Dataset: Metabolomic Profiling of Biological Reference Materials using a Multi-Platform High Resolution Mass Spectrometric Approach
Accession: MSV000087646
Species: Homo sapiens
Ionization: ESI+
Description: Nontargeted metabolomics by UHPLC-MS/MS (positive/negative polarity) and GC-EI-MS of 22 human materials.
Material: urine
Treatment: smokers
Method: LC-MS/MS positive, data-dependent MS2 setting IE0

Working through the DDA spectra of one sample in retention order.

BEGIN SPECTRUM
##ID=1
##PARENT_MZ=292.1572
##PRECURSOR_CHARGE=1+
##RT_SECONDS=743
58.995: 361 | 69.070: 1987 <C5H9+> | 75.962: 342 | 78.101: 346 | 83.086: 978 <C6H11+> | 86.990: 602 <C3H3OS+>
92.081: 411 | 97.065: 390 | 101.947: 359 | 105.000: 2944 <C3H5O2S+> | 121.028: 325 | 125.132: 399
135.117: 782 <C10H15+> | 142.159: 518 <C9H20N+> | 143.143: 1151 <C9H19O+> | 200.146: 1860 <C11H22NS+ (C2H4O4 lost)> | 203.060: 885 | 229.125: 2379 <C12H21O2S+ (CH5NO2 lost)>
246.152: 10000 <C12H24NO2S+ (CH2O2 lost)> | 247.136: 1561 <C12H23O3S+ (CH3NO lost)> | 274.147: 2971 <C13H24NO3S+ (H2O lost)> | 275.131: 8252 <C13H23O4S+ (NH3 lost)> | 292.158: 2235 <C13H26NO4S+ (precursor)>
END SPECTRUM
Ion C13H26NO4S+, likely [M+H]+ of C13H25NO4S; structure open. Class: Carboxylic acids and derivatives. (p = 0.98).
Possible structures for C13H25NO4S [M+H]+ (probability): CCCCCCCCC(SCC(N)C(=O)O)C(=O)O (in silico), p=11%; none of these, p=89%

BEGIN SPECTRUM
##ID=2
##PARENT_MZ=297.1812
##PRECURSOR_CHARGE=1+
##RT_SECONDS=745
67.054: 318 | 69.034: 191 | 81.066: 128 | 81.070: 745 <C6H9+> | 83.060: 437 <C4H7N2+> | 84.044: 1317 <C4H6NO+>
85.054: 132 | 101.071: 692 <C4H9N2O+> | 107.086: 150 | 109.101: 489 <C8H13+> | 123.117: 310 | 129.066: 2273 <C5H9N2O2+>
130.050: 10000 <C5H8NO3+> | 133.101: 626 <C10H13+> | 145.101: 160 | 147.076: 2379 <C5H11N2O3+> | 151.112: 1027 <C10H15O+> | 168.138: 547 <C10H18NO+>
185.096: 140 | 195.081: 139 | 251.106: 155 | 256.263: 215 | 279.166: 133 | 280.155: 156
END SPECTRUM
Ion C15H25N2O4+, likely [M+H]+ of C15H24N2O4; structure open. (p = 0.73)

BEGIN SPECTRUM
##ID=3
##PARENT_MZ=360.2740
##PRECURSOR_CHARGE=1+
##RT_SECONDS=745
57.070: 143 | 60.081: 1128 <C3H10N+> | 81.070: 159 | 83.085: 169 | 85.028: 4263 <C4H5O2+> | 86.096: 228 <C5H12N+>
97.101: 120 | 103.039: 255 <C4H7O3+> | 107.085: 207 <C8H11+> | 121.101: 197 <C9H13+> | 125.096: 122 | 144.102: 205 <C7H14NO2+>
144.178: 102 | 147.978: 106 | 163.148: 1267 <C12H19+> | 181.159: 1177 <C12H21O+> | 184.074: 320 | 199.170: 754 <C12H23O2+>
268.870: 117 | 283.190: 900 <C16H27O4+ (C3H11NO lost)> | 304.758: 119 | 317.129: 112 | 342.251: 276 | 360.274: 10000 <C19H38NO5+ (precursor)>
END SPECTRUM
[M+H]+ of CAR 12:0;O, C19H37NO5 (rule-based lipid annotation).

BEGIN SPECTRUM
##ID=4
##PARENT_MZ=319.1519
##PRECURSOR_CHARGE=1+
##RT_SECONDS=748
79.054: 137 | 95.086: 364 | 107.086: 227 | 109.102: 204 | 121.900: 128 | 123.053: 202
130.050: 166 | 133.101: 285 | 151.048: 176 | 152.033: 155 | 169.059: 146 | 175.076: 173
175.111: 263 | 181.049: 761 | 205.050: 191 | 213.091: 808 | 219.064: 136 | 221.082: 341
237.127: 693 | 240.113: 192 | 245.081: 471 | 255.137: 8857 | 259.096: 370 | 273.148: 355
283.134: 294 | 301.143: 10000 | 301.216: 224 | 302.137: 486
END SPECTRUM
Not annotated.

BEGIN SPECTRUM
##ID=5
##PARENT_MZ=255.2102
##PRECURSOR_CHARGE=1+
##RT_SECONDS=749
81.070: 466 <C6H9+> | 83.085: 153 <C6H11+> | 92.078: 100 | 93.070: 293 <C7H9+> | 95.085: 247 <C7H11+> | 97.991: 100
105.070: 227 <C8H9+> | 107.085: 255 <C8H11+> | 109.101: 208 <C8H13+> | 121.101: 349 <C9H13+> | 133.101: 288 <C10H13+> | 135.117: 215 <C10H15+>
145.101: 1255 <C11H13+> | 147.117: 1445 <C11H15+> | 159.117: 784 <C12H15+ (C7H12 lost)> | 161.132: 220 <C12H17+ (C7H10 lost)> | 171.117: 107 <C13H15+ (C6H12 lost)> | 173.132: 475 <C13H17+ (C6H10 lost)>
185.132: 253 <C14H17+ (C5H10 lost)> | 199.148: 417 <C15H19+ (C4H8 lost)> | 213.164: 177 <C16H21+ (C3H6 lost)> | 227.179: 163 <C17H23+ (C2H4 lost)> | 237.147: 222 | 255.210: 10000 <C19H27+ (precursor)>
END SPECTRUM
Ion formula C19H27+; adduct and structure open. (p = 1.00)

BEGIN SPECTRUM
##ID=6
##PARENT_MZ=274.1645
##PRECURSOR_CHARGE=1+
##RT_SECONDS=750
57.070: 1990 <C4H9+ (*CCCC)> | 84.044: 1794 <C4H6NO+> | 92.079: 618 | 95.122: 347 | 102.055: 2915 <C4H8NO2+> | 127.112: 2546 <C8H15O+ (*C(=O)CCCCCCC)>
130.050: 7769 <C5H8NO3+> | 131.049: 359 | 134.034: 398 | 148.060: 10000 <C5H10NO4+ (*NC(CCC(=O)O)C(=O)O)> | 184.184: 353 | 189.055: 510
228.103: 557 | 263.304: 397
END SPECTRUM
C13H23NO5, seen as [M+H]+. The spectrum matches Glu-C8:0, CCCCCCCC(=O)NC(CCC(=O)O)C(=O)O (MSI level 2).

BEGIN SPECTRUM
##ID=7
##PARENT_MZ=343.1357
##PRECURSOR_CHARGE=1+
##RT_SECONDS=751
57.070: 158 | 71.085: 103 | 86.096: 248 | 167.104: 1257 <C8H16NaO2+> | 181.011: 1969 <C6H6NaO5+> | 184.073: 2979 <C9H12O4+•>
199.021: 10000 <C6H8NaO6+> | 217.031: 127 | 256.262: 131 | 262.252: 112 | 264.268: 1638 | 343.133: 1283 <C14H24NaO8+ (precursor)>
END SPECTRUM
Ion C14H24NaO8+, likely [M+Na]+ of C14H24O8; structure open. (p = 0.96).
Possible structures for C14H24O8 [M+Na]+ (probability): Valproic acid acyl-glucuronide, CCCC(CCC)C(=O)OC1OC(C(=O)O)C(O)C(O)C1O, p=16%; Octanoylglucuronide, CCCCCCCC(=O)OC1OC(C(=O)O)C(O)C(O)C1O, p=4%; CCCCC(CC)C(=O)OC1OC(C(=O)O)C(O)C(O)C1O, p=4%; none of these, p=76%

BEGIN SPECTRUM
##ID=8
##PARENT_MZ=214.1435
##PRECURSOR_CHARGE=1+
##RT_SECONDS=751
55.055: 681 <C4H7+> | 57.070: 162 | 69.033: 344 | 69.070: 7295 <C5H9+> | 76.039: 4082 <C2H6NO2+> | 81.070: 267
83.085: 307 | 88.908: 153 | 90.055: 2444 <C3H8NO2+> | 95.085: 514 <C7H11+> | 97.065: 522 <C6H9O+> | 97.101: 1533 <C7H13+>
98.913: 135 | 98.975: 470 | 111.117: 10000 <C8H15+> | 116.070: 358 | 116.986: 331 | 121.101: 923 <C9H13+ (C2H7NO3 lost)>
125.096: 714 <C8H13O+ (C3H7NO2 lost)> | 134.997: 264 | 139.112: 8447 <C9H15O+ (C2H5NO2 lost)> | 141.000: 861 | 158.027: 776 | 168.138: 775 <C10H18NO+ (CH2O2 lost)>
196.133: 273 | 214.144: 8105 <C11H20NO3+ (precursor)>
END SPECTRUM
Ion formula C11H20NO3+; adduct and structure open. (p = 1.00)

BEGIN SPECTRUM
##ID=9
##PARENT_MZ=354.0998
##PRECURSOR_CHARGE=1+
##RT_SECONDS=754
86.096: 587 <C5H12N+> | 112.076: 302 | 123.044: 119 | 152.107: 155 | 161.060: 154 | 189.055: 2094 <C11H9O3+>
269.011: 213 | 273.135: 106 | 274.143: 10000 <C16H20NO3+ (SO3 lost)> | 354.100: 2913 <C16H20NO6S+ (precursor)>
END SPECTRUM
Ion C16H20NO6S+, likely [M+H]+ of C16H19NO6S; structure open. (p = 0.97).
Possible structures for C16H19NO6S [M+H]+ (probability): O=C(C=CC=Cc1ccc(OS(=O)(=O)O)c(O)c1)N1CCCCC1 (in silico), p=8%; O=C(C=CC=Cc1ccc(O)c(OS(=O)(=O)O)c1)N1CCCCC1 (in silico), p=7%; none of these, p=85%

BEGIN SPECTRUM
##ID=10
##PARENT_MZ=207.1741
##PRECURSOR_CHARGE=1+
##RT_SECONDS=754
55.055: 1189 <C4H7+> | 67.054: 424 <C5H7+> | 81.070: 1387 <C6H9+> | 83.085: 516 <C6H11+> | 92.080: 421 | 93.070: 477 <C7H9+>
95.085: 1663 <C7H11+> | 105.070: 535 <C8H9+> | 107.086: 702 <C8H11+> | 109.101: 1036 <C8H13+ (C6H10O lost)> | 119.086: 1005 <C9H11+ (C5H12O lost)> | 121.101: 646 <C9H13+ (C5H10O lost)>
123.117: 791 <C9H15+ (C5H8O lost)> | 133.101: 1600 <C10H13+ (C4H10O lost)> | 137.096: 648 <C9H13O+ (C5H10 lost)> | 147.081: 580 | 147.117: 1371 <C11H15+ (C3H8O lost)> | 149.133: 559 <C11H17+ (C3H6O lost)>
151.111: 435 <C10H15O+ (C4H8 lost)> | 153.054: 1043 | 161.096: 612 | 161.132: 889 <C12H17+ (C2H6O lost)> | 163.148: 474 <C12H19+ (C2H4O lost)> | 165.055: 1146
189.090: 508 | 189.127: 449 | 189.164: 4956 <C14H21+ (H2O lost)> | 207.174: 10000 <C14H23O+ (precursor)>
END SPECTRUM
Ion formula C14H23O+; adduct and structure open. (p = 1.00)

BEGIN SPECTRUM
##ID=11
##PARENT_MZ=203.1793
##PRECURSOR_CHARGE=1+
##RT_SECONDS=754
66.996: 288 | 69.070: 345 <C5H9+> | 70.095: 324 | 81.070: 353 <C6H9+> | 95.085: 1458 <C7H11+> | 105.070: 943 <C8H9+ (C7H14 lost)>
107.086: 540 <C8H11+ (C7H12 lost)> | 109.101: 916 <C8H13+ (C7H10 lost)> | 119.085: 1018 <C9H11+ (C6H12 lost)> | 121.101: 714 <C9H13+ (C6H10 lost)> | 133.101: 1185 <C10H13+ (C5H10 lost)> | 147.117: 2494 <C11H15+ (C4H8 lost)>
157.101: 523 | 159.116: 493 <C12H15+ (C3H8 lost)> | 161.096: 939 | 161.132: 1296 <C12H17+ (C3H6 lost)> | 174.122: 322 | 175.112: 1028
175.147: 370 <C13H19+ (C2H4 lost)> | 185.132: 893 | 203.179: 10000 <C15H23+ (precursor)>
END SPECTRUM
Ion formula C15H23+; adduct and structure open. (p = 1.00)

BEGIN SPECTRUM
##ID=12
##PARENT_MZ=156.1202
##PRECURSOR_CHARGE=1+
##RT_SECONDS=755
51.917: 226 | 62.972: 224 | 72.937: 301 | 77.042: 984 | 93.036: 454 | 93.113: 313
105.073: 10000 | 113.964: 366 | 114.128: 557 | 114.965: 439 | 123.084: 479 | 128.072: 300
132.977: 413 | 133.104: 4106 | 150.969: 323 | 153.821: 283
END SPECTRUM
Unassigned.

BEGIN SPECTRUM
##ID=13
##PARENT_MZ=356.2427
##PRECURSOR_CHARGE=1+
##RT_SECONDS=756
57.070: 108 <C4H9+> | 60.081: 1022 <C3H10N+> | 67.054: 387 <C5H7+> | 69.070: 221 <C5H9+> | 79.054: 210 <C6H7+> | 81.070: 162 <C6H9+>
85.028: 1732 <C4H5O2+> | 85.065: 222 <C5H9O+> | 93.070: 298 <C7H9+> | 95.086: 143 <C7H11+> | 97.065: 194 <C6H9O+> | 107.085: 306 <C8H11+>
109.101: 157 <C8H13+> | 135.117: 2207 <C10H15+> | 144.102: 212 <C7H14NO2+> | 145.049: 286 <C6H9O4+> | 149.132: 446 <C11H17+> | 153.127: 1217 <C10H17O+>
157.049: 101 <C7H9O4+> | 159.117: 93 <C12H15+> | 173.044: 173 <C7H9O5+> | 177.127: 332 <C12H17O+> | 195.138: 281 <C12H19O2+> | 232.118: 854 <C10H18NO5+>
274.143: 237 | 279.159: 756 <C16H23O4+ (C3H11NO lost)> | 297.170: 341 <C16H25O5+ (C3H9N lost)> | 356.242: 10000 <C19H34NO5+ (precursor)>
END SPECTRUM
Fragments are those of a acylcarnitine. Mass fits CAR 12:2;O, C19H33NO5, as [M+H]+.

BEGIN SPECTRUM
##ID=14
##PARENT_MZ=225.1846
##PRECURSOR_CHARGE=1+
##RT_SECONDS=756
55.055: 614 <C4H7+> | 67.054: 1148 <C5H7+> | 69.070: 1516 <C5H9+> | 71.049: 1548 <C4H7O+> | 71.086: 804 <C5H11+> | 81.070: 3071 <C6H9+>
83.085: 1149 <C6H11+> | 85.065: 303 | 85.101: 383 | 91.054: 359 | 93.070: 471 <C7H9+> | 95.085: 4170 <C7H11+>
97.101: 1534 <C7H13+> | 105.070: 351 | 109.101: 2255 <C8H13+> | 119.086: 653 <C9H11+> | 123.117: 1614 <C9H15+> | 125.097: 298
133.101: 778 | 137.096: 439 <C9H13O+ (C5H12O lost)> | 137.133: 291 | 147.117: 376 | 161.133: 457 <C12H17+ (C2H8O2 lost)> | 179.179: 1150 <C13H23+ (CH2O2 lost)>
189.163: 1741 <C14H21+ (2 H2O lost)> | 197.190: 10000 <C13H25O+ (CO lost)> | 207.174: 1343 <C14H23O+ (H2O lost)> | 222.282: 288
END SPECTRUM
Ion formula C14H25O2+; adduct and structure open. Class: Fatty Acyls. (p = 1.00)

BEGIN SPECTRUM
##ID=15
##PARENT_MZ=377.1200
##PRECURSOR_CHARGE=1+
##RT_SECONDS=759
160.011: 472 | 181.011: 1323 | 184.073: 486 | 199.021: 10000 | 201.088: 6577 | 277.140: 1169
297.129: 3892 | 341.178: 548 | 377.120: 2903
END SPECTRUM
Not annotated.

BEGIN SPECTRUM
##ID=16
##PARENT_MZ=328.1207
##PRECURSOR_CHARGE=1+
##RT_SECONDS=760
57.070: 1331 <C4H9+> | 60.045: 2949 <C2H6NO+> | 72.081: 415 <C4H10N+> | 84.044: 848 <C4H6NO+> | 88.039: 1554 <C3H6NO2+> | 92.078: 723
97.010: 400 <C5H5S+> | 109.101: 572 <C8H13+> | 122.027: 1041 <C3H8NO2S+> | 130.050: 9072 <C5H8NO3+> | 141.000: 1360 <C6H5O2S+> | 162.022: 7510 <C5H8NO3S+>
163.075: 800 <C10H11O2+> | 164.038: 1020 <C5H10NO3S+> | 165.091: 475 <C10H13O2+> | 167.016: 2654 <C8H7O2S+> | 197.063: 10000 <C10H13O2S+> | 213.022: 1204 <C9H9O4S+>
223.079: 2939 <C12H15O2S+> | 230.048: 3323 <C9H12NO4S+ (C6H10O lost)> | 240.107: 619 | 251.074: 998 <C13H15O3S+ (C2H7NO2 lost)> | 254.047: 1018 | 269.083: 779 <C13H17O4S+ (C2H5NO lost)>
272.058: 4375 <C11H14NO5S+ (C4H8 lost)> | 273.032: 424 | 286.110: 2766 <C13H20NO4S+ (C2H2O lost)> | 328.117: 534
END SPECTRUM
Ion C15H22NO5S+, likely [M+H]+ of C15H21NO5S; structure open. (p = 0.98).
Possible structures for C15H21NO5S [M+H]+ (probability): CC(=O)NC(CSc1cc(O)c(C(C)(C)C)cc1O)C(=O)O (in silico), p=9%; CC(=O)NC(CSc1c(O)ccc(O)c1C(C)(C)C)C(=O)O (in silico), p=3%; none of these, p=88%

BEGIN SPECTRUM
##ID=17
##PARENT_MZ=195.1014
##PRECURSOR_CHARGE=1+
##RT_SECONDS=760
55.018: 255 | 69.070: 183 | 71.049: 209 | 79.054: 344 | 81.033: 273 | 81.070: 324
91.054: 282 | 93.070: 815 <C7H9+> | 95.049: 227 | 95.085: 241 | 107.085: 775 <C8H11+ (C3H4O3 lost)> | 109.065: 794 <C7H9O+ (C4H6O2 lost)>
121.065: 557 <C8H9O+ (C3H6O2 lost)> | 121.101: 406 <C9H13+ (C2H2O3 lost)> | 125.023: 470 <C6H5O3+ (C5H10 lost)> | 131.085: 486 <C10H11+ (CH2O2 + H2O lost)> | 133.065: 392 | 135.080: 10000 <C9H11O+ (C2H4O2 lost)>
135.117: 1560 | 138.066: 304 | 139.039: 378 | 139.075: 166 | 149.096: 1422 <C10H13O+ (CH2O2 lost)> | 149.133: 367
159.117: 275 | 177.091: 1417 <C11H13O2+ (H2O lost)> | 177.128: 689 | 195.102: 4683 <C11H15O3+ (precursor)>
END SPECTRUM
Ion formula C11H15O3+; adduct and structure open. (p = 1.00)

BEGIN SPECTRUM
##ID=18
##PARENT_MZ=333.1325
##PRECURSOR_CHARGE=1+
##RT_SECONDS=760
78.006: 280 | 117.917: 317 | 119.085: 397 | 165.127: 372 | 181.049: 585 <C9H9O4+> | 187.062: 295
200.951: 331 | 205.122: 311 | 212.995: 349 | 241.122: 2876 <C16H17O2+ (C2H4O4 lost)> | 269.117: 3479 <C17H17O3+ (CH2O2 + H2O lost)> | 269.189: 989
273.076: 718 <C15H13O5+ (C3H8O lost)> | 287.128: 7520 <C17H19O4+ (CH2O2 lost)> | 287.200: 2725 | 315.122: 10000 <C18H19O5+ (H2O lost)> | 333.133: 5845 <C18H21O6+ (precursor)>
END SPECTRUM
Ion C18H21O6+, likely [M+H]+ of C18H20O6; structure open. (p = 0.83).
Possible structures for C18H20O6 [M+H]+ (probability): CC1(C)Oc2cc(CC(=O)O)cc(O)c2C2C=C(C(=O)O)CCC21, p=23%; none of these, p=77%

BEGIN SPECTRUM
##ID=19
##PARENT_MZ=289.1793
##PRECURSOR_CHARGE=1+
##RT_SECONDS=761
69.070: 327 | 81.070: 1055 <C6H9+> | 95.085: 1003 <C7H11+> | 107.086: 343 | 109.101: 1570 <C8H13+> | 123.118: 463 <C9H15+>
135.080: 712 <C9H11O+> | 149.097: 425 <C10H13O+> | 151.075: 6738 <C9H11O2+> | 151.112: 850 <C10H15O+> | 163.075: 1591 <C10H11O2+> | 175.076: 878 <C11H11O2+>
177.091: 2874 <C11H13O2+> | 189.091: 2122 <C12H13O2+> | 191.107: 10000 <C12H15O2+ (C6H10O lost)> | 201.091: 685 <C13H13O2+ (C5H12O lost)> | 203.107: 2629 <C13H15O2+ (C5H10O lost)> | 205.122: 628 <C13H17O2+ (C5H8O lost)>
215.106: 1504 <C14H15O2+ (C4H10O lost)> | 215.142: 423 <C15H19O+ (C3H6O2 lost)> | 239.835: 357 | 243.173: 431 <C17H23O+ (CH2O2 lost)> | 245.154: 350 | 253.195: 479
261.184: 562 <C17H25O2+ (CO lost)> | 271.169: 5518 <C18H23O2+ (H2O lost)> | 271.201: 579 | 289.179: 3687 <C18H25O3+ (precursor)>
END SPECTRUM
Ion formula C18H25O3+; adduct and structure open. (p = 0.99)

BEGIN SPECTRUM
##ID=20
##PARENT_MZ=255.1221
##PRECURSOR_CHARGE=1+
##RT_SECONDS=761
59.064: 290 | 69.070: 696 <C5H9+> | 73.028: 349 | 81.070: 527 <C6H9+> | 83.085: 450 <C6H11+> | 85.028: 10000 <C4H5O2+>
95.085: 397 | 107.086: 528 <C8H11+> | 109.101: 647 <C8H13+> | 135.081: 501 <C9H11O+> | 147.117: 433 <C11H15+> | 159.117: 559 <C12H15+ (CH4O5 lost)>
161.133: 880 | 171.137: 456 <C10H19O2+ (C3O3 lost)> | 173.132: 610 | 176.215: 414 | 177.091: 600 <C11H13O2+ (C2H6O3 lost)> | 191.106: 558 <C12H15O2+ (CH2O2 + H2O lost)>
195.102: 7144 <C11H15O3+ (C2H4O2 lost)> | 237.112: 1024 <C13H17O4+ (H2O lost)> | 237.148: 511
END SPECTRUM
Ion formula probably C13H19O5+. (p = 0.66)

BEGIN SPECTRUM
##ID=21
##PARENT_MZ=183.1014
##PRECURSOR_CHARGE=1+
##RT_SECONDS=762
55.018: 152 | 55.055: 304 | 67.054: 203 | 72.937: 368 | 81.033: 650 <C5H5O+> | 83.049: 241
90.948: 211 | 92.080: 328 | 95.085: 206 | 105.034: 645 <C7H5O+ (C3H10O2 lost)> | 109.101: 358 <C8H13+ (C2H2O3 lost)> | 113.964: 1388
118.967: 1129 | 131.974: 1038 | 137.096: 266 | 141.959: 382 | 141.984: 384 | 159.969: 599
165.091: 8857 <C10H13O2+ (H2O lost)> | 183.101: 10000 <C10H15O3+ (precursor)>
END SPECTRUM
Ion C10H15O3+, likely [M+H]+ of C10H14O3; structure open. (p = 0.95)

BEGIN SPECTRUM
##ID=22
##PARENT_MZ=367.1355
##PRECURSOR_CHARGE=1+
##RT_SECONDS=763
181.011: 1987 <C6H6NaO5+> | 191.104: 4565 <C10H16NaO2+> | 199.021: 10000 <C6H8NaO6+> | 209.115: 131 | 268.152: 214 | 349.200: 111
367.136: 2502 <C16H24NaO8+ (precursor)>
END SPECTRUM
Ion C16H24NaO8+, likely [M+Na]+ of C16H24O8; structure open. Class: Organooxygen compounds. (p = 0.99)
